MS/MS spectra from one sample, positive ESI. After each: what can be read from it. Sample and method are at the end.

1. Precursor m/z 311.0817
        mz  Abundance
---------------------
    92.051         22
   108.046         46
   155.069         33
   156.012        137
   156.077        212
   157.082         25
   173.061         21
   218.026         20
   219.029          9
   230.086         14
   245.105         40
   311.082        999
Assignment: Level 2: Sulfadimethoxine | C12H14N4O4S | [M+H]+ | COc1cc(NS(=O)(=O)c2ccc(N)cc2)nc(OC)n1 Alternative with the same formula: Sulfadoxine (COc1ncnc(NS(=O)(=O)c2ccc(N)cc2)c1OC). Class: Benzene and substituted derivatives. RT 5.0 min.
Annotated peaks: m/z 311.082 precursor | m/z 218.026 C11H8NO2S+ loss of CH7N3O2 | m/z 156.077 C6H10N3O2+ | m/z 155.069 C8H11O3+

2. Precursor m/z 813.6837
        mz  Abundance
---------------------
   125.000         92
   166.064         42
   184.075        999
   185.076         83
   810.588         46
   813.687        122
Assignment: Fragments are those of a sphingomyelin. Mass fits SM 42:2;O2, C47H93N2O6P, as [M+H]+. Only the total of carbons and double bonds is known. RT 10.5 min.
Annotated peaks: m/z 813.687 precursor | m/z 125.000 C2H6O4P+

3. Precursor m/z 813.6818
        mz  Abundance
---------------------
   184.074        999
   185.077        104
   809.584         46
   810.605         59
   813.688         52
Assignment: Level 3: SM 42:2;O2 | C47H93N2O6P | [M+H]+. RT 10.1 min.
Annotated peaks: m/z 813.688 precursor | m/z 184.074 C5H15NO4P+

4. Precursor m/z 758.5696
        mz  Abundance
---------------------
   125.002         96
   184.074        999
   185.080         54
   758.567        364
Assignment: Lipid: PC 34:2 (C42H80NO8P, [M+H]+). RT 9.1 min.
Annotated peaks: m/z 758.567 precursor | m/z 184.074 C5H15NO4P+

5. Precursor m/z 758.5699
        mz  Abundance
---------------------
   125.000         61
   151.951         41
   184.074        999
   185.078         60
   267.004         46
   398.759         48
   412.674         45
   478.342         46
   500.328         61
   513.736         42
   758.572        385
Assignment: PC 34:2, C42H80NO8P, [M+H]+; phosphatidylcholine by its class-specific fragments. Only the total of carbons and double bonds is known. RT 8.5 min.
Annotated peaks: m/z 758.572 precursor | m/z 125.000 C2H6O4P+

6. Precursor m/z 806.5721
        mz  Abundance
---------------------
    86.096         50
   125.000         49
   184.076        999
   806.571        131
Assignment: [M+H]+ of PC 38:6, C46H80NO8P. RT 10.6 min.
Annotated peaks: m/z 806.571 precursor | m/z 184.076 C12H10NO+ | m/z 125.000 C2H6O4P+ | m/z 86.096 C5H12N+

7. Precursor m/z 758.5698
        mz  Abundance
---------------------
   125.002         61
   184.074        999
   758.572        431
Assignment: Fragments are those of a phosphatidylcholine. Mass fits PC 34:2, C42H80NO8P, as [M+H]+. RT 8.9 min.
Annotated peaks: m/z 758.572 precursor | m/z 184.074 C5H15NO4P+

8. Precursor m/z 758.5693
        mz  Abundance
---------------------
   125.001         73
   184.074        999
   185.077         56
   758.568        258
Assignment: [M+H]+ of PC 34:2, C42H80NO8P (rule-based lipid annotation). RT 10.7 min.
Annotated peaks: m/z 758.568 precursor | m/z 184.074 C5H15NO4P+ | m/z 125.001 C2H6O4P+

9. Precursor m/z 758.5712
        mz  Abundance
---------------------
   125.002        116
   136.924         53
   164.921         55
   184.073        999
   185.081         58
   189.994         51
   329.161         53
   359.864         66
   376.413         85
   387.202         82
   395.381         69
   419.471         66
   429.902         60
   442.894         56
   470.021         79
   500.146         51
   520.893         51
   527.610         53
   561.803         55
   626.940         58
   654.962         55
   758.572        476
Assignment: Level 3: PC 34:2 | C42H80NO8P | [M+H]+. Sum composition; the individual chains are not resolved. RT 8.4 min.
Annotated peaks: m/z 758.572 precursor | m/z 185.081 C9H13O4+ | m/z 184.073 C5H15NO4P+

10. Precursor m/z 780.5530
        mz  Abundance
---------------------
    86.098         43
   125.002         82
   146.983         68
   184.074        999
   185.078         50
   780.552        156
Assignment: Ion C44H79NO8P+, likely [M+H]+ of C44H78NO8P; structure open. RT 10.6 min.
Annotated peaks: m/z 780.552 precursor | m/z 184.074 C5H15NO4P+

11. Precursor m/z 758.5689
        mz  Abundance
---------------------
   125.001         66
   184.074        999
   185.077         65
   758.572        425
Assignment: [M+H]+ of PC 34:2, C42H80NO8P (rule-based lipid annotation). RT 9.0 min.
Annotated peaks: m/z 758.572 precursor | m/z 184.074 C5H15NO4P+

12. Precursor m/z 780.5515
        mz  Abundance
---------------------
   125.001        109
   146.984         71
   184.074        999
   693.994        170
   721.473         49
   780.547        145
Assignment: Ion formula C42H80NNaO8P+; adduct and structure open. Likely class: Glycerophospholipids. Another ion of the same compound would help confirm this. RT 9.5 min.
Annotated peaks: m/z 780.547 precursor | m/z 146.984 C4H4O4P+

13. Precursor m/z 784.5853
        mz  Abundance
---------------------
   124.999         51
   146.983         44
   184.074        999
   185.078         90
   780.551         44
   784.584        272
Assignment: [M+H]+ of PC 36:3, C44H82NO8P. RT 9.6 min.
Annotated peaks: m/z 784.584 precursor | m/z 184.074 C5H15NO4P+

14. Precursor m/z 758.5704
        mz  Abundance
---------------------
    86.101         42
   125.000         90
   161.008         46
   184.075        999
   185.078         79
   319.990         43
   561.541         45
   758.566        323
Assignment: phosphatidylcholine; PC 34:2; C42H80NO8P; [M+H]+. Only the total of carbons and double bonds is known. RT 8.5 min.
Annotated peaks: m/z 758.566 precursor | m/z 561.541 C41H69+ | m/z 125.000 C2H6O4P+

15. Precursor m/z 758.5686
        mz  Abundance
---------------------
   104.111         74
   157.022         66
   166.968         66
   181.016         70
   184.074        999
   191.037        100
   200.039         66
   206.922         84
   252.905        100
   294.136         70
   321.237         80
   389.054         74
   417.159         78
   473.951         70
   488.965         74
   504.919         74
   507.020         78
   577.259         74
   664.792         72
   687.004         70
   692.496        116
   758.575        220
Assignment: Level 3: PC 34:2 | C42H80NO8P | [M+H]+. RT 7.9 min.
Annotated peaks: m/z 758.575 precursor | m/z 184.074 C5H15NO4P+

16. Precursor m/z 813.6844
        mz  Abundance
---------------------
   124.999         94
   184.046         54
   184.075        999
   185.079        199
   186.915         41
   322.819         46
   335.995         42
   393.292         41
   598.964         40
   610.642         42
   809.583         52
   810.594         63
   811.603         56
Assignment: Lipid: SM 42:2;O2 (C47H93N2O6P, [M+H]+). RT 10.0 min.
Annotated peaks: m/z 184.075 C12H10NO+

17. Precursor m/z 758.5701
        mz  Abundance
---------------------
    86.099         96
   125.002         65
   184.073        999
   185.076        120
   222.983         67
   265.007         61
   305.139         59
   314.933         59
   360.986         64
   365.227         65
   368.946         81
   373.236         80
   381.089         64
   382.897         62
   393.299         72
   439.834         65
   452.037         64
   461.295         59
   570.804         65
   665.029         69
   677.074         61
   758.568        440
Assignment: [M+H]+ of PC 34:2, C42H80NO8P (rule-based lipid annotation). Only the total of carbons and double bonds is known. RT 8.4 min.
Annotated peaks: m/z 758.568 precursor | m/z 393.299 C24H41O4+ | m/z 365.227 C28H29+ | m/z 305.139 C17H21O5+ | m/z 184.073 C5H15NO4P+

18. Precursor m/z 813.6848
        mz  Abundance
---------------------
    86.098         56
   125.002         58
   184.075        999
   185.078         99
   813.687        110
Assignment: Level 3: SM 42:2;O2 | C47H93N2O6P | [M+H]+. RT 10.5 min.
Annotated peaks: m/z 813.687 precursor | m/z 184.075 C12H10NO+

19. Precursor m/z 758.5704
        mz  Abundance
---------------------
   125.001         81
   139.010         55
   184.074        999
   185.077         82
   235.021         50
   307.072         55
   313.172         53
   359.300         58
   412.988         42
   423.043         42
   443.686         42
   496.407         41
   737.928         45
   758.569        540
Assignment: Lipid: PC 34:2 (C42H80NO8P, [M+H]+). RT 8.5 min.
Annotated peaks: m/z 758.569 precursor | m/z 307.072 C15H16O5P+ | m/z 184.074 C5H15NO4P+

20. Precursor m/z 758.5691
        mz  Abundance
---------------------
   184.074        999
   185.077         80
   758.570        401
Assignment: Lipid: PC 34:2 (C42H80NO8P, [M+H]+). RT 10.1 min.
Annotated peaks: m/z 758.570 precursor | m/z 184.074 C5H15NO4P+

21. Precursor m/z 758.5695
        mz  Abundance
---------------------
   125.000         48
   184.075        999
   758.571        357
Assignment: PC 34:2, C42H80NO8P, [M+H]+; phosphatidylcholine by its class-specific fragments. Sum composition; the individual chains are not resolved. RT 9.6 min.
Annotated peaks: m/z 758.571 precursor | m/z 125.000 C2H6O4P+

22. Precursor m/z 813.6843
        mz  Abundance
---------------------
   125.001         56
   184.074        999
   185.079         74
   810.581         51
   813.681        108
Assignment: Level 3: SM 42:2;O2 | C47H93N2O6P | [M+H]+. Only the total of carbons and double bonds is known. RT 10.4 min.

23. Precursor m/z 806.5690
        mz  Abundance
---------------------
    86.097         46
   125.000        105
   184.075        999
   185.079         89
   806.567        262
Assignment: [M+H]+ of PC 38:6, C46H80NO8P (rule-based lipid annotation). RT 10.7 min.
Annotated peaks: m/z 806.567 precursor | m/z 125.000 C2H6O4P+ | m/z 86.097 C5H12N+

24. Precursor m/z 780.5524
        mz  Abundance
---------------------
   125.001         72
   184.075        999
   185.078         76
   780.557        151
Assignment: Ion formula C42H80NNaO8P+; adduct and structure open. Another ion of the same compound would help confirm this. RT 10.6 min.
Annotated peaks: m/z 780.557 precursor | m/z 184.075 C12H10NO+

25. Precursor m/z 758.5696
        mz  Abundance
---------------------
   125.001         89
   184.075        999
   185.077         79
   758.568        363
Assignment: phosphatidylcholine; PC 34:2; C42H80NO8P; [M+H]+. RT 9.6 min.
Annotated peaks: m/z 758.568 precursor | m/z 184.075 C12H10NO+

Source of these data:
MS platform: maXis 4G
Run type: blank
Title: Nobel twin study blood plasma
